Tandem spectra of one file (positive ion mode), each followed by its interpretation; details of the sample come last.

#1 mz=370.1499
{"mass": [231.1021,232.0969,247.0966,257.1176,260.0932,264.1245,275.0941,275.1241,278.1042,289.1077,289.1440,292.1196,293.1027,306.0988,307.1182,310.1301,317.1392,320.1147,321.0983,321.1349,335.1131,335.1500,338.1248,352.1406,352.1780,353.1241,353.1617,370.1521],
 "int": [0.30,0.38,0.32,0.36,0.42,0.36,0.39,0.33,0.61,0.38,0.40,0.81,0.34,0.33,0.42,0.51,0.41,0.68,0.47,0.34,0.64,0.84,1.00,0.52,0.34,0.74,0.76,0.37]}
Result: Composition C17H24NO8+; not identified further. RT = 295 s.
Fragment ions: 370.1521 precursor; 353.1241 C17H21O8+ (NH3 lost); 352.1406 C17H22NO7+ (H2O lost); 338.1248 C16H20NO7+ (CH4O lost); 335.1131 C17H19O7+ (H2O + NH3 lost); 321.0983 C16H17O7+ (CH7NO lost); 310.1301 C15H20NO6+ (C2H4O2 lost); 307.1182 C16H19O6+ (CH5NO2 lost); 306.0988 C15H16NO6+ (C2H8O2 lost); 293.1027 C15H17O6+ (C2H7NO2 lost); 289.1077 C16H17O5+ (CH7NO3 lost); 257.1176 C16H17O3+; 247.0966 C14H15O4+; 232.0969 C13H14NO3+; 231.1021 C14H15O3+

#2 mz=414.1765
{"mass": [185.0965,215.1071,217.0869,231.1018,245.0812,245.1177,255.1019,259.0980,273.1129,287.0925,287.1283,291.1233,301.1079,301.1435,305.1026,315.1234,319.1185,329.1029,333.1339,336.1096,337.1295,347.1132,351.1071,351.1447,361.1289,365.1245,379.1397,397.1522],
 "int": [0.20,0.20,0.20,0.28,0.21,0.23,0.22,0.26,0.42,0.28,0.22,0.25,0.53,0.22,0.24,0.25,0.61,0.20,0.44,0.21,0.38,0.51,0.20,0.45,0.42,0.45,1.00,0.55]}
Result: Composition C19H28NO9+; not identified further. RT = 295 s.
Fragment ions: 379.1397 C19H23O8+ (H2O + NH3 lost); 365.1245 C18H21O8+ (CH7NO lost); 361.1289 C19H21O7+ (2 H2O + NH3 lost); 351.1447 C18H23O7+ (CH5NO2 lost); 351.1071 C17H19O8+ (C2H9NO lost); 347.1132 C18H19O7+ (CH9NO2 lost); 337.1295 C17H21O7+ (C2H7NO2 lost); 336.1096 C16H18NO7+ (C3H10O2 lost); 333.1339 C18H21O6+ (CH7NO3 lost); 329.1029 C18H17O6+ (CH11NO3 lost); 319.1185 C17H19O6+ (C2H9NO3 lost); 315.1234 C18H19O5+ (CH9NO4 lost); 305.1026 C16H17O6+; 301.1435 C18H21O4+; 301.1079 C17H17O5+; 291.1233 C16H19O5+; 287.1283 C17H19O4+; 287.0925 C16H15O5+; 273.1129 C16H17O4+; 255.1019 C16H15O3+; 245.1177 C15H17O3+; 231.1018 C14H15O3+; 217.0869 C13H13O3+; 215.1071 C14H15O2+; 185.0965 C13H13O+

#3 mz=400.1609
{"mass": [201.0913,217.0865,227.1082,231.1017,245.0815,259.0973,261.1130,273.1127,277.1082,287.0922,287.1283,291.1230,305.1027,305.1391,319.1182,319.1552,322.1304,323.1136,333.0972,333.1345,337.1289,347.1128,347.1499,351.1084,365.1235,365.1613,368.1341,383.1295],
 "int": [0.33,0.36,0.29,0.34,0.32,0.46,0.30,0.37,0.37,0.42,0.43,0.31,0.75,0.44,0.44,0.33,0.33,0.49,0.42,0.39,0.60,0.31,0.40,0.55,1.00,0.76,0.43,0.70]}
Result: Composition C18H26NO9+; not identified further. RT = 297 s.
Fragment ions: 368.1341 C17H22NO8+ (CH4O lost); 365.1235 C18H21O8+ (H2O + NH3 lost); 351.1084 C17H19O8+ (CH7NO lost); 347.1128 C18H19O7+ (2 H2O + NH3 lost); 337.1289 C17H21O7+ (CH5NO2 lost); 333.0972 C17H17O7+ (CH9NO2 lost); 323.1136 C16H19O7+ (C2H7NO2 lost); 319.1182 C17H19O6+ (CH7NO3 lost); 305.1391 C17H21O5+ (CH5NO4 lost); 305.1027 C16H17O6+ (C2H9NO3 lost); 291.1230 C16H19O5+; 287.1283 C17H19O4+; 287.0922 C16H15O5+; 277.1082 C15H17O5+; 273.1127 C16H17O4+; 261.1130 C15H17O4+; 259.0973 C15H15O4+; 231.1017 C14H15O3+; 217.0865 C13H13O3+; 201.0913 C13H13O2+

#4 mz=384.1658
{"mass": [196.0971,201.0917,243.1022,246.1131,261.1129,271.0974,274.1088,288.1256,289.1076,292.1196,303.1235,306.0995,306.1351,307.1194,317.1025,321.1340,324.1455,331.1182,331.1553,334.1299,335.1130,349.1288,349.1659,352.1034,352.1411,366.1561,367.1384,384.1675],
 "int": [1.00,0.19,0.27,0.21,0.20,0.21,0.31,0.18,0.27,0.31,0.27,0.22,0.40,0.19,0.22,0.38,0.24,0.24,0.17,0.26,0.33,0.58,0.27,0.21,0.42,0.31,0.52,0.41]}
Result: Composition C18H26NO8+; not identified further. RT = 298 s.
Fragment ions: 384.1675 precursor; 367.1384 C18H23O8+ (NH3 lost); 366.1561 C18H24NO7+ (H2O lost); 349.1288 C18H21O7+ (H2O + NH3 lost); 335.1130 C17H19O7+ (CH7NO lost); 334.1299 C17H20NO6+ (CH6O2 lost); 331.1182 C18H19O6+ (2 H2O + NH3 lost); 324.1455 C16H22NO6+ (C2H4O2 lost); 321.1340 C17H21O6+ (CH5NO2 lost); 317.1025 C17H17O6+ (CH9NO2 lost); 306.1351 C16H20NO5+ (C2H6O3 lost); 303.1235 C17H19O5+ (CH7NO3 lost); 292.1196 C15H18NO5+ (C3H8O3 lost); 289.1076 C16H17O5+ (C2H9NO3 lost); 274.1088 C15H16NO4+; 271.0974 C16H15O4+; 261.1129 C15H17O4+; 246.1131 C14H16NO3+; 243.1022 C15H15O3+; 201.0917 C13H13O2+; 196.0971 C10H14NO3+

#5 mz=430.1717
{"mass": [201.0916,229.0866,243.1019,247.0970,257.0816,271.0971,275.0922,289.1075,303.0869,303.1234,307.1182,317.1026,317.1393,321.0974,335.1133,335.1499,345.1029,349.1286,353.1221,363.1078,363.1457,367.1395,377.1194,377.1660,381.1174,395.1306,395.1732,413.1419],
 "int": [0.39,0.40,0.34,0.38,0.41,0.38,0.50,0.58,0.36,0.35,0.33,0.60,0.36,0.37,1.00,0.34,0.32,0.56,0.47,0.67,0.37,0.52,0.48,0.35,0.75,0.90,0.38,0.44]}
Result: Ion C19H28NO10+, likely [M+NH4]+ of C19H24O10; structure open. RT = 303 s.
Fragment ions: 381.1174 C18H21O9+ (CH7NO lost); 367.1395 C18H23O8+ (CH5NO2 lost); 363.1078 C18H19O8+ (CH9NO2 lost); 349.1286 C18H21O7+ (CH7NO3 lost); 335.1499 C18H23O6+ (CH5NO4 lost); 335.1133 C17H19O7+ (C2H9NO3 lost); 321.0974 C16H17O7+; 317.1393 C18H21O5+; 317.1026 C17H17O6+; 307.1182 C16H19O6+; 303.1234 C17H19O5+; 303.0869 C16H15O6+; 289.1075 C16H17O5+; 271.0971 C16H15O4+; 247.0970 C14H15O4+; 229.0866 C14H13O3+; 201.0916 C13H13O2+

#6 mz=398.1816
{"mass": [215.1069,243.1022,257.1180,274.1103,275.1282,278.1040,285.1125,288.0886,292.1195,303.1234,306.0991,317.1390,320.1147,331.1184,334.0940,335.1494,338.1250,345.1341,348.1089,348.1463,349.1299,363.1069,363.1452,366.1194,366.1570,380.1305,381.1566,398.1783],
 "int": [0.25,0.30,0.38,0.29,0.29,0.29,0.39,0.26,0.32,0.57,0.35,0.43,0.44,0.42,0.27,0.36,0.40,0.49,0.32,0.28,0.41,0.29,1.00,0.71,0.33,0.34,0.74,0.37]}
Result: Composition C19H28NO8+; not identified further. RT = 304 s.
Fragment ions: 398.1783 precursor; 363.1452 C19H23O7+ (H2O + NH3 lost); 349.1299 C18H21O7+ (CH7NO lost); 345.1341 C19H21O6+ (2 H2O + NH3 lost); 338.1250 C16H20NO7+ (C3H8O lost); 335.1494 C18H23O6+ (CH5NO2 lost); 331.1184 C18H19O6+ (CH9NO2 lost); 317.1390 C18H21O5+ (CH7NO3 lost); 303.1234 C17H19O5+ (C2H9NO3 lost); 292.1195 C15H18NO5+; 285.1125 C17H17O4+; 275.1282 C16H19O4+; 257.1180 C16H17O3+; 215.1069 C14H15O2+

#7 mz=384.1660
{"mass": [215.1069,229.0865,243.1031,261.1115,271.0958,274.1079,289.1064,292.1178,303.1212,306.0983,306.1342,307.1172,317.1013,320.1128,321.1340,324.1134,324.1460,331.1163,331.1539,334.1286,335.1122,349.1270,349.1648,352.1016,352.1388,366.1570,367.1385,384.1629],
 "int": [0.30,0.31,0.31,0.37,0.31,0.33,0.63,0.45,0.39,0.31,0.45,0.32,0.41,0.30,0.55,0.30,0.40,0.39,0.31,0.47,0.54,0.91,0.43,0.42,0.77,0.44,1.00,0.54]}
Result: Composition C18H26NO8+; not identified further. RT = 304 s.
Fragment ions: 384.1629 precursor; 367.1385 C18H23O8+ (NH3 lost); 352.1388 C17H22NO7+ (CH4O lost); 335.1122 C17H19O7+ (CH7NO lost); 334.1286 C17H20NO6+ (CH6O2 lost); 324.1460 C16H22NO6+ (C2H4O2 lost); 321.1340 C17H21O6+ (CH5NO2 lost); 320.1128 C16H18NO6+ (C2H8O2 lost); 317.1013 C17H17O6+ (CH9NO2 lost); 307.1172 C16H19O6+ (C2H7NO2 lost); 306.1342 C16H20NO5+ (C2H6O3 lost); 306.0983 C15H16NO6+ (C3H10O2 lost); 292.1178 C15H18NO5+ (C3H8O3 lost); 274.1079 C15H16NO4+; 215.1069 C14H15O2+

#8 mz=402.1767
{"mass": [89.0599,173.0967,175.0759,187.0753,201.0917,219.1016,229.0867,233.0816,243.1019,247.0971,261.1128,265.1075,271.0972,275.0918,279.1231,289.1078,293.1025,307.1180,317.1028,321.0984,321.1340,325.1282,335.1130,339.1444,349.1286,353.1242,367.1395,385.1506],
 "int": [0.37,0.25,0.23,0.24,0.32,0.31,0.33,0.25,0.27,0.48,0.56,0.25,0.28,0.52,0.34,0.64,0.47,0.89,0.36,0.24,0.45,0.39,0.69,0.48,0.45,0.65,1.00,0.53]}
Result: Ion C18H28NO9+, likely [M+NH4]+ of C18H24O9; structure open. RT = 307 s.
Fragment ions: 385.1506 C18H25O9+ (NH3 lost); 367.1395 C18H23O8+ (H2O + NH3 lost); 353.1242 C17H21O8+ (CH7NO lost); 349.1286 C18H21O7+ (2 H2O + NH3 lost); 339.1444 C17H23O7+ (CH5NO2 lost); 335.1130 C17H19O7+ (CH9NO2 lost); 325.1282 C16H21O7+ (C2H7NO2 lost); 321.1340 C17H21O6+ (CH7NO3 lost); 321.0984 C16H17O7+ (C2H11NO2 lost); 317.1028 C17H17O6+ (CH11NO3 lost); 307.1180 C16H19O6+ (C2H9NO3 lost); 293.1025 C15H17O6+; 289.1078 C16H17O5+; 279.1231 C15H19O5+; 275.0918 C15H15O5+; 271.0972 C16H15O4+; 265.1075 C14H17O5+; 261.1128 C15H17O4+; 243.1019 C15H15O3+; 219.1016 C13H15O3+; 201.0917 C13H13O2+; 187.0753 C12H11O2+; 175.0759 C11H11O2+; 173.0967 C12H13O+; 89.0599 C4H9O2+

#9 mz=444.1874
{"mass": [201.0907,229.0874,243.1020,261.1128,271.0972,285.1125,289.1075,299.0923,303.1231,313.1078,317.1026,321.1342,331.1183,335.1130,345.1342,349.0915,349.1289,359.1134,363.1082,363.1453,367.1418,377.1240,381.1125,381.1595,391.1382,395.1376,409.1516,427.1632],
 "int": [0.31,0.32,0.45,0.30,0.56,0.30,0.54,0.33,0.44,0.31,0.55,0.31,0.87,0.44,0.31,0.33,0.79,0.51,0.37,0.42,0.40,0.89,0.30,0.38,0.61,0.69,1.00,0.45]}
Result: Ion C20H30NO10+, likely [M+NH4]+ of C20H26O10; structure open. RT = 308 s.
Fragment ions: 409.1516 C20H25O9+ (H2O + NH3 lost); 391.1382 C20H23O8+ (2 H2O + NH3 lost); 377.1240 C19H21O8+ (CH9NO2 lost); 363.1453 C19H23O7+ (CH7NO3 lost); 363.1082 C18H19O8+ (C2H11NO2 lost); 359.1134 C19H19O7+ (CH11NO3 lost); 349.1289 C18H21O7+ (C2H9NO3 lost); 349.0915 C17H17O8+ (C3H13NO2 lost); 345.1342 C19H21O6+ (CH9NO4 lost); 335.1130 C17H19O7+; 331.1183 C18H19O6+; 321.1342 C17H21O6+; 317.1026 C17H17O6+; 313.1078 C18H17O5+; 303.1231 C17H19O5+; 299.0923 C17H15O5+; 285.1125 C17H17O4+; 261.1128 C15H17O4+; 243.1020 C15H15O3+; 201.0907 C13H13O2+

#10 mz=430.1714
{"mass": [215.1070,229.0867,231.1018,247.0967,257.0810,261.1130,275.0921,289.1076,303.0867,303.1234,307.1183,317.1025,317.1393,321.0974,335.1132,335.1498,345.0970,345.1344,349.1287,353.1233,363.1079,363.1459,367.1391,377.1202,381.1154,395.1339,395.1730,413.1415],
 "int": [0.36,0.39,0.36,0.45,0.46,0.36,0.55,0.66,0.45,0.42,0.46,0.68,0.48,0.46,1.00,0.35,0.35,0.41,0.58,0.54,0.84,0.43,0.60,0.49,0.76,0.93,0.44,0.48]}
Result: Ion C19H28NO10+, likely [M+NH4]+ of C19H24O10; structure open. RT = 309 s.
Fragment ions: 395.1339 C19H23O9+ (H2O + NH3 lost); 367.1391 C18H23O8+ (CH5NO2 lost); 363.1079 C18H19O8+ (CH9NO2 lost); 353.1233 C17H21O8+ (C2H7NO2 lost); 349.1287 C18H21O7+ (CH7NO3 lost); 345.0970 C18H17O7+ (CH11NO3 lost); 335.1498 C18H23O6+ (CH5NO4 lost); 335.1132 C17H19O7+ (C2H9NO3 lost); 321.0974 C16H17O7+; 317.1393 C18H21O5+; 317.1025 C17H17O6+; 307.1183 C16H19O6+; 303.1234 C17H19O5+; 303.0867 C16H15O6+; 289.1076 C16H17O5+; 261.1130 C15H17O4+; 247.0967 C14H15O4+; 231.1018 C14H15O3+; 229.0867 C14H13O3+; 215.1070 C14H15O2+

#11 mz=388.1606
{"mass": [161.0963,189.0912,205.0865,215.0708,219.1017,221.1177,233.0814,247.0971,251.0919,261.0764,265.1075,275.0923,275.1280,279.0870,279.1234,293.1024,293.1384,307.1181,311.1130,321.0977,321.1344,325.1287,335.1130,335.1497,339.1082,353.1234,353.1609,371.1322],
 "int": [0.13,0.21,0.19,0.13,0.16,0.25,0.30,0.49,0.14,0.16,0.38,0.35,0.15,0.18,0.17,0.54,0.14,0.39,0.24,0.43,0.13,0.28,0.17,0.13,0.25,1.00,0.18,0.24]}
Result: Ion C17H26NO9+, likely [M+NH4]+ of C17H22O9; structure open. Class: Prenol lipids. RT = 309 s.
Fragment ions: 353.1234 C17H21O8+ (H2O + NH3 lost); 339.1082 C16H19O8+ (CH7NO lost); 335.1130 C17H19O7+ (2 H2O + NH3 lost); 325.1287 C16H21O7+ (CH5NO2 lost); 321.0977 C16H17O7+ (CH9NO2 lost); 311.1130 C15H19O7+ (C2H7NO2 lost); 307.1181 C16H19O6+ (CH7NO3 lost); 293.1384 C16H21O5+ (CH5NO4 lost); 293.1024 C15H17O6+ (C2H9NO3 lost); 279.1234 C15H19O5+; 279.0870 C14H15O6+; 275.1280 C16H19O4+; 275.0923 C15H15O5+; 265.1075 C14H17O5+; 261.0764 C14H13O5+; 251.0919 C13H15O5+; 247.0971 C14H15O4+; 221.1177 C13H17O3+; 219.1017 C13H15O3+; 205.0865 C12H13O3+; 189.0912 C12H13O2+; 161.0963 C11H13O+

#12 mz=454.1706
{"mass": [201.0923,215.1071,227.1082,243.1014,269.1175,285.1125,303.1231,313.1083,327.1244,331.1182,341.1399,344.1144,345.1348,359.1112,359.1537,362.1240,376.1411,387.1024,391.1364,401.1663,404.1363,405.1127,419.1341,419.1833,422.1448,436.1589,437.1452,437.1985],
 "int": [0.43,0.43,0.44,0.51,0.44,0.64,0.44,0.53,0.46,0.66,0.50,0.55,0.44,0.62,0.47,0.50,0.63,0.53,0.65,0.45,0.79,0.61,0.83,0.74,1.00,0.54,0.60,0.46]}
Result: Composition C21H28NO10+; not identified further. RT = 309 s.
Fragment ions: 437.1452 C21H25O10+ (NH3 lost); 422.1448 C20H24NO9+ (CH4O lost); 419.1341 C21H23O9+ (H2O + NH3 lost); 376.1411 C19H22NO7+ (C2H6O3 lost); 362.1240 C18H20NO7+ (C3H8O3 lost); 345.1348 C19H21O6+; 344.1144 C18H18NO6+; 341.1399 C20H21O5+; 331.1182 C18H19O6+; 327.1244 C19H19O5+; 313.1083 C18H17O5+; 303.1231 C17H19O5+; 285.1125 C17H17O4+; 269.1175 C17H17O3+; 243.1014 C15H15O3+; 215.1071 C14H15O2+; 201.0923 C13H13O2+

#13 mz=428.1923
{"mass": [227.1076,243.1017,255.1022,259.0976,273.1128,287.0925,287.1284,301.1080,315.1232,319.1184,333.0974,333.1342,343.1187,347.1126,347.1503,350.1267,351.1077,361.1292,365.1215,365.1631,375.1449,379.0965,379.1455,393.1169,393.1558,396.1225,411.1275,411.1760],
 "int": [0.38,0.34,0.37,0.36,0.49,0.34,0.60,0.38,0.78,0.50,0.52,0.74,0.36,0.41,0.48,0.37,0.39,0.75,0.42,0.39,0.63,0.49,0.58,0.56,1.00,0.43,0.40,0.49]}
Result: Composition C20H30NO9+; not identified further. RT = 310 s.
Fragment ions: 393.1558 C20H25O8+ (H2O + NH3 lost); 375.1449 C20H23O7+ (2 H2O + NH3 lost); 361.1292 C19H21O7+ (CH9NO2 lost); 351.1077 C17H19O8+ (C3H11NO lost); 347.1503 C19H23O6+ (CH7NO3 lost); 347.1126 C18H19O7+ (C2H11NO2 lost); 343.1187 C19H19O6+ (CH11NO3 lost); 333.1342 C18H21O6+ (C2H9NO3 lost); 333.0974 C17H17O7+ (C3H13NO2 lost); 319.1184 C17H19O6+; 315.1232 C18H19O5+; 301.1080 C17H17O5+; 287.1284 C17H19O4+; 227.1076 C15H15O2+

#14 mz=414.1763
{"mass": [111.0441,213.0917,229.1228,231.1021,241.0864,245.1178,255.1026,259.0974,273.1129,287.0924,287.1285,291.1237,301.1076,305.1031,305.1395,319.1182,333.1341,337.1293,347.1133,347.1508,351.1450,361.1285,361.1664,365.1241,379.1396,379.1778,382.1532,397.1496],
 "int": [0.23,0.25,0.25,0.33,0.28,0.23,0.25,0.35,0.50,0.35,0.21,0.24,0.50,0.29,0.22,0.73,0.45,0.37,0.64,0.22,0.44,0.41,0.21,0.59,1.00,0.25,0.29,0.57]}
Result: Ion C19H28NO9+, likely [M+NH4]+ of C19H24O9; structure open. RT = 311 s.
Fragment ions: 397.1496 C19H25O9+ (NH3 lost); 379.1396 C19H23O8+ (H2O + NH3 lost); 365.1241 C18H21O8+ (CH7NO lost); 361.1285 C19H21O7+ (2 H2O + NH3 lost); 351.1450 C18H23O7+ (CH5NO2 lost); 347.1133 C18H19O7+ (CH9NO2 lost); 337.1293 C17H21O7+ (C2H7NO2 lost); 333.1341 C18H21O6+ (CH7NO3 lost); 319.1182 C17H19O6+ (C2H9NO3 lost); 305.1395 C17H21O5+; 305.1031 C16H17O6+; 301.1076 C17H17O5+; 291.1237 C16H19O5+; 287.1285 C17H19O4+; 287.0924 C16H15O5+; 273.1129 C16H17O4+; 255.1026 C16H15O3+; 245.1178 C15H17O3+; 231.1021 C14H15O3+; 229.1228 C15H17O2+; 213.0917 C14H13O2+; 111.0441 C6H7O2+

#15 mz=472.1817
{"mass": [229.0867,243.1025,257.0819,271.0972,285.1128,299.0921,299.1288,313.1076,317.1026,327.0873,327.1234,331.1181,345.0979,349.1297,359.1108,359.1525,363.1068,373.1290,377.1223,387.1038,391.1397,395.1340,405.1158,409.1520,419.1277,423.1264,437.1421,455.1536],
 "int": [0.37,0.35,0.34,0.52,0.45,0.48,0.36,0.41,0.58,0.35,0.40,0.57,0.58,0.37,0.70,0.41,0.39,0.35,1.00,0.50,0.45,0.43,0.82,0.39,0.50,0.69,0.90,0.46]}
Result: Ion C21H30NO11+, likely [M+NH4]+ of C21H26O11; structure open. RT = 311 s.
Fragment ions: 395.1340 C19H23O9+ (C2H7NO2 lost); 391.1397 C20H23O8+ (CH7NO3 lost); 377.1223 C19H21O8+ (C2H9NO3 lost); 373.1290 C20H21O7+ (CH9NO4 lost); 363.1068 C18H19O8+; 349.1297 C18H21O7+; 345.0979 C18H17O7+; 331.1181 C18H19O6+; 327.1234 C19H19O5+; 327.0873 C18H15O6+; 313.1076 C18H17O5+; 299.1288 C18H19O4+; 257.0819 C15H13O4+; 243.1025 C15H15O3+; 229.0867 C14H13O3+

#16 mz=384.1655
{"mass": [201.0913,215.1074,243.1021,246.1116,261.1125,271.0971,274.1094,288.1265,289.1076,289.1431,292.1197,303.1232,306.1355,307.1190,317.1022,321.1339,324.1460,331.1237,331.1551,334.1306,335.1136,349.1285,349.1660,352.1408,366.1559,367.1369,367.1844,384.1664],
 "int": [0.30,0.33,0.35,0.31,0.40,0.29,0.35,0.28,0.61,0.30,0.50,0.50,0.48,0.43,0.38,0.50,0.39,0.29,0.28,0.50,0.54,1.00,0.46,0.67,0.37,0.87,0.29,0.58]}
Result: Composition C18H26NO8+; not identified further. RT = 312 s.
Fragment ions: 384.1664 precursor; 366.1559 C18H24NO7+ (H2O lost); 352.1408 C17H22NO7+ (CH4O lost); 349.1285 C18H21O7+ (H2O + NH3 lost); 335.1136 C17H19O7+ (CH7NO lost); 324.1460 C16H22NO6+ (C2H4O2 lost); 321.1339 C17H21O6+ (CH5NO2 lost); 317.1022 C17H17O6+ (CH9NO2 lost); 307.1190 C16H19O6+ (C2H7NO2 lost); 303.1232 C17H19O5+ (CH7NO3 lost); 289.1431 C17H21O4+ (CH5NO4 lost); 289.1076 C16H17O5+ (C2H9NO3 lost); 271.0971 C16H15O4+; 261.1125 C15H17O4+; 243.1021 C15H15O3+; 215.1074 C14H15O2+; 201.0913 C13H13O2+

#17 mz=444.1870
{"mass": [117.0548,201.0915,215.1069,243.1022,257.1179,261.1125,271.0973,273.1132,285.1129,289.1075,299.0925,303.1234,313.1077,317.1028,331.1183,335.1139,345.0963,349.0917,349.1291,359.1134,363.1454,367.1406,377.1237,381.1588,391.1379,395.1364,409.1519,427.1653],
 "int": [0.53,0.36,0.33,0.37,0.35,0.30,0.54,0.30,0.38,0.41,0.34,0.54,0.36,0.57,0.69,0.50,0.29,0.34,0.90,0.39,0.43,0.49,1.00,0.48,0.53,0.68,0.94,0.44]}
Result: Ion C20H30NO10+, likely [M+NH4]+ of C20H26O10; structure open. RT = 314 s.
Fragment ions: 391.1379 C20H23O8+ (2 H2O + NH3 lost); 377.1237 C19H21O8+ (CH9NO2 lost); 367.1406 C18H23O8+ (C2H7NO2 lost); 363.1454 C19H23O7+ (CH7NO3 lost); 359.1134 C19H19O7+ (CH11NO3 lost); 349.1291 C18H21O7+ (C2H9NO3 lost); 349.0917 C17H17O8+ (C3H13NO2 lost); 345.0963 C18H17O7+ (C2H13NO3 lost); 335.1139 C17H19O7+; 331.1183 C18H19O6+; 317.1028 C17H17O6+; 313.1077 C18H17O5+; 303.1234 C17H19O5+; 299.0925 C17H15O5+; 285.1129 C17H17O4+; 261.1125 C15H17O4+; 243.1022 C15H15O3+; 215.1069 C14H15O2+; 201.0915 C13H13O2+; 117.0548 C5H9O3+

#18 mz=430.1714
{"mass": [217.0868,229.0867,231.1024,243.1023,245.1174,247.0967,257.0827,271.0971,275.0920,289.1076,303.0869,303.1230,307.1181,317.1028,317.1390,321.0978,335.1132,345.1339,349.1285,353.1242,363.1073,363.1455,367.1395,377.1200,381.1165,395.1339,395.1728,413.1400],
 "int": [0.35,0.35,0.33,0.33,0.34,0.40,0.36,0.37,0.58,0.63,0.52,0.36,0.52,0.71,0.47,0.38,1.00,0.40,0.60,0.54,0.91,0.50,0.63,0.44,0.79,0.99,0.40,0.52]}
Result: Ion C19H28NO10+, likely [M+NH4]+ of C19H24O10; structure open. RT = 315 s.
Fragment ions: 395.1339 C19H23O9+ (H2O + NH3 lost); 367.1395 C18H23O8+ (CH5NO2 lost); 363.1073 C18H19O8+ (CH9NO2 lost); 353.1242 C17H21O8+ (C2H7NO2 lost); 349.1285 C18H21O7+ (CH7NO3 lost); 335.1132 C17H19O7+ (C2H9NO3 lost); 321.0978 C16H17O7+; 317.1390 C18H21O5+; 317.1028 C17H17O6+; 307.1181 C16H19O6+; 303.1230 C17H19O5+; 303.0869 C16H15O6+; 289.1076 C16H17O5+; 271.0971 C16H15O4+; 247.0967 C14H15O4+; 245.1174 C15H17O3+; 231.1024 C14H15O3+; 229.0867 C14H13O3+; 217.0868 C13H13O3+

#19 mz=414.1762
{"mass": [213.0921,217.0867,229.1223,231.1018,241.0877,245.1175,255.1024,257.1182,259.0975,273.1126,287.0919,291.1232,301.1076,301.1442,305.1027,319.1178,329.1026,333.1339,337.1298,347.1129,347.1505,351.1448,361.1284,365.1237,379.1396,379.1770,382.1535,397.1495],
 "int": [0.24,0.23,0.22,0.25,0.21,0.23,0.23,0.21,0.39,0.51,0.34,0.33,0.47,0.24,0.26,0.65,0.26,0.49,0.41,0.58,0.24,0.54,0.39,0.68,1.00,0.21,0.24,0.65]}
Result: Ion C19H28NO9+, likely [M+NH4]+ of C19H24O9; structure open. RT = 317 s.
Fragment ions: 397.1495 C19H25O9+ (NH3 lost); 379.1396 C19H23O8+ (H2O + NH3 lost); 365.1237 C18H21O8+ (CH7NO lost); 361.1284 C19H21O7+ (2 H2O + NH3 lost); 351.1448 C18H23O7+ (CH5NO2 lost); 347.1129 C18H19O7+ (CH9NO2 lost); 337.1298 C17H21O7+ (C2H7NO2 lost); 333.1339 C18H21O6+ (CH7NO3 lost); 329.1026 C18H17O6+ (CH11NO3 lost); 319.1178 C17H19O6+ (C2H9NO3 lost); 305.1027 C16H17O6+; 301.1442 C18H21O4+; 301.1076 C17H17O5+; 291.1232 C16H19O5+; 287.0919 C16H15O5+; 273.1126 C16H17O4+; 257.1182 C16H17O3+; 255.1024 C16H15O3+; 245.1175 C15H17O3+; 231.1018 C14H15O3+; 229.1223 C15H17O2+; 217.0867 C13H13O3+; 213.0921 C14H13O2+

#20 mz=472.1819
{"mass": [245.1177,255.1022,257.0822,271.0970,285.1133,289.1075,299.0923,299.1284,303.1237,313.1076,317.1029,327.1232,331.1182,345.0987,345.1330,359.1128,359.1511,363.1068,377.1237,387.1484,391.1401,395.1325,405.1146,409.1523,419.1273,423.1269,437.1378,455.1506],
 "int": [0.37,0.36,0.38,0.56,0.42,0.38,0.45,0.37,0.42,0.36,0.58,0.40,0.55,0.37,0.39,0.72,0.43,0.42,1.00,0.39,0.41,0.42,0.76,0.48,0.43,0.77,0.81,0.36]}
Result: Ion C21H30NO11+, likely [M+NH4]+ of C21H26O11; structure open. RT = 318 s.
Fragment ions: 391.1401 C20H23O8+ (CH7NO3 lost); 377.1237 C19H21O8+ (C2H9NO3 lost); 363.1068 C18H19O8+; 359.1128 C19H19O7+; 345.1330 C19H21O6+; 345.0987 C18H17O7+; 331.1182 C18H19O6+; 327.1232 C19H19O5+; 313.1076 C18H17O5+; 303.1237 C17H19O5+; 299.1284 C18H19O4+; 289.1075 C16H17O5+; 257.0822 C15H13O4+; 255.1022 C16H15O3+; 245.1177 C15H17O3+

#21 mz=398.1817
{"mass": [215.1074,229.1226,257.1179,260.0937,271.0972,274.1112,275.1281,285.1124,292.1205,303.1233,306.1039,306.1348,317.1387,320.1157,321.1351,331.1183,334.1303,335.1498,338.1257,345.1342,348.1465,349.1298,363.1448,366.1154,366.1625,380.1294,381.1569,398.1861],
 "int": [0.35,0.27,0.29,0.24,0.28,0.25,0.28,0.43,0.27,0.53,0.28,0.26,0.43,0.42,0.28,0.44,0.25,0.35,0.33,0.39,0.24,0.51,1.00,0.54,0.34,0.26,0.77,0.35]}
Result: Composition C19H28NO8+; not identified further. RT = 318 s.
Fragment ions: 398.1861 precursor; 363.1448 C19H23O7+ (H2O + NH3 lost); 349.1298 C18H21O7+ (CH7NO lost); 345.1342 C19H21O6+ (2 H2O + NH3 lost); 335.1498 C18H23O6+ (CH5NO2 lost); 334.1303 C17H20NO6+ (C2H8O2 lost); 331.1183 C18H19O6+ (CH9NO2 lost); 321.1351 C17H21O6+ (C2H7NO2 lost); 317.1387 C18H21O5+ (CH7NO3 lost); 306.1348 C16H20NO5+ (C3H8O3 lost); 303.1233 C17H19O5+ (C2H9NO3 lost); 285.1124 C17H17O4+; 275.1281 C16H19O4+; 271.0972 C16H15O4+; 257.1179 C16H17O3+; 229.1226 C15H17O2+; 215.1074 C14H15O2+

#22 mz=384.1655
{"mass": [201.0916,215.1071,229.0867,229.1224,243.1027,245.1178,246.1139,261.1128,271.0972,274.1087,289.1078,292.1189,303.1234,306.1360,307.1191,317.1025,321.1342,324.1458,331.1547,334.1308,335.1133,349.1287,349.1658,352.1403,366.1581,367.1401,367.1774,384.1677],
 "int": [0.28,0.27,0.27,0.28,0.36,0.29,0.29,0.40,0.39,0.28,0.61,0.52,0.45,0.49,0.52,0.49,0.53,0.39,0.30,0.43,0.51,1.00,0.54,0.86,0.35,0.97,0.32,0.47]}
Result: Composition C18H26NO8+; not identified further. RT = 319 s.
Fragment ions: 384.1677 precursor; 367.1401 C18H23O8+ (NH3 lost); 352.1403 C17H22NO7+ (CH4O lost); 349.1287 C18H21O7+ (H2O + NH3 lost); 335.1133 C17H19O7+ (CH7NO lost); 324.1458 C16H22NO6+ (C2H4O2 lost); 321.1342 C17H21O6+ (CH5NO2 lost); 317.1025 C17H17O6+ (CH9NO2 lost); 307.1191 C16H19O6+ (C2H7NO2 lost); 303.1234 C17H19O5+ (CH7NO3 lost); 292.1189 C15H18NO5+ (C3H8O3 lost); 289.1078 C16H17O5+ (C2H9NO3 lost); 274.1087 C15H16NO4+; 271.0972 C16H15O4+; 261.1128 C15H17O4+; 245.1178 C15H17O3+; 243.1027 C15H15O3+; 229.1224 C15H17O2+; 215.1071 C14H15O2+; 201.0916 C13H13O2+

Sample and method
Source given for the study: environmental samples
Acquired on: Q Exactive
Material: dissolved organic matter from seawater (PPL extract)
Setting: Station M
Extract: solid phase extraction (PPL), methanol
Method: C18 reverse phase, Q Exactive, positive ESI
Title: Lab ETNP 2017 and 2018
